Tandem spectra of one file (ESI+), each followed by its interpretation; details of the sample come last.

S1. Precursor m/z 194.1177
88.991,13; 107.002,14; 107.049,44 C7H7O+ loss of C4H9NO; 116.002,22; 130.017,71; 134.097,11;
135.044,519 C8H7O2+ loss of C3H9N; 141.970,12; 142.978,16; 143.049,58; 148.027,15; 153.072,22;
161.060,45; 170.958,13; 170.973,25; 171.044,116; 176.107,29 C11H14NO+ loss of H2O; 189.055,32;
194.117,999 C11H16NO2+ precursor
-> Ion formula C11H16NO2+; adduct and structure open. Confidence 0.99. Retention 0.7 min.

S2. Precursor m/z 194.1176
95.049,12; 107.049,35 C7H7O+ loss of C4H9NO; 108.961,21; 111.968,31; 129.979,27; 130.017,40;
135.044,494 C8H7O2+ loss of C3H9N; 141.970,22; 142.978,25; 147.117,10; 148.027,12; 166.122,11;
170.958,15; 170.973,36; 176.106,22 C11H14NO+ loss of H2O; 177.101,11; 181.072,55; 194.117,999 C11H16NO2+ precursor
-> Ion formula C11H16NO2+; adduct and structure open. Confidence 0.96. Retention 2.4 min.
Ranked candidates for C11H16NO2 [M]+: 38% (4-carboxyphenyl)methyl-trimethylazanium, C[N+](C)(C)Cc1ccc(C(=O)O)cc1; 62% not listed

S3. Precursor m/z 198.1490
97.992,43; 100.076,148 C5H10NO+ loss of C6H10O; 115.964,97; 116.002,31; 122.097,98 C8H12N+ loss of C3H8O2; 123.081,999 C8H11O+ loss of C3H9NO;
126.956,67; 133.950,21; 133.976,40; 144.966,58; 156.966,21; 166.086,166;
180.139,101 C11H18NO+ loss of H2O; 181.122,296 C11H17O2+ loss of NH3; 198.149,688 C11H20NO2+ precursor
-> Ion formula C11H20NO2+; adduct and structure open. Confidence 0.99. Retention 2.5 min.

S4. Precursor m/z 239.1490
89.060,999 C4H9O2+ loss of C6H14O4; 107.070,45 C4H11O3+ loss of C6H12O3; 125.071,47; 126.075,33; 127.076,26; 133.086,430 C6H13O3+ loss of C4H10O3;
177.112,41 C8H17O4+ loss of C2H6O2
-> Ion formula C10H23O6+; adduct and structure open. Likely class: Organooxygen compounds. Possibly formed in the source. Confidence 1.00. Retention 2.5 min.

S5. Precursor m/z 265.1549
86.096,33 C5H12N+ loss of C9H9NO3; 110.060,22; 110.096,32 C7H12N+ loss of C7H9NO3; 122.060,32 C7H8NO+ loss of C7H13NO2; 126.127,38 C8H16N+ loss of C6H5NO3; 135.117,62 C10H15+ loss of C4H6N2O3;
136.076,297 C8H10NO+ loss of C6H11NO2; 140.034,30 C6H6NO3+ loss of C8H15N; 150.091,32 C9H12NO+ loss of C5H9NO2; 159.116,37; 160.075,39; 174.092,226 C11H12NO+ loss of C3H9NO2;
176.106,24; 176.143,23; 178.086,68 C10H12NO2+ loss of C4H9NO; 178.123,21; 182.902,59; 184.111,33;
188.106,65; 190.086,94 C11H12NO2+ loss of C3H9NO; 192.102,37 C11H14NO2+ loss of C3H7NO; 202.087,42 C12H12NO2+ loss of C2H9NO; 202.122,46 C13H16NO+ loss of CH5NO2; 204.137,31;
205.134,292 C12H17N2O+ loss of C2H4O2; 206.118,364 C12H16NO2+ loss of C2H5NO; 207.114,25; 212.106,80; 219.149,32 C13H19N2O+ loss of CH2O2; 220.133,36 C13H18NO2+ loss of CH3NO;
229.133,60 C14H17N2O+ loss of 2 H2O; 230.118,227 C14H16NO2+ loss of H2O + NH3; 247.107,31; 247.145,474 C14H19N2O2+ loss of H2O; 248.128,653 C14H18NO3+ loss of NH3; 265.155,999 C14H21N2O3+ precursor
-> Ion formula C14H21N2O3+; adduct and structure open. Confidence 0.98. Retention 2.8 min.

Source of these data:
Source given for the study: environmental samples
Mass spectrometer: Q Exactive
Preparation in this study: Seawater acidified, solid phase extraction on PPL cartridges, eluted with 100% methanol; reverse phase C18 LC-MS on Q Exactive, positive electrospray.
Extract: solid phase extraction (PPL), methanol
Method: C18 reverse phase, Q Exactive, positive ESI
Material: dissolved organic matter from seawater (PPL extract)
Project: Lab ETNP 2017 and 2018
Keywords: DOM, marine metabolomes
Repository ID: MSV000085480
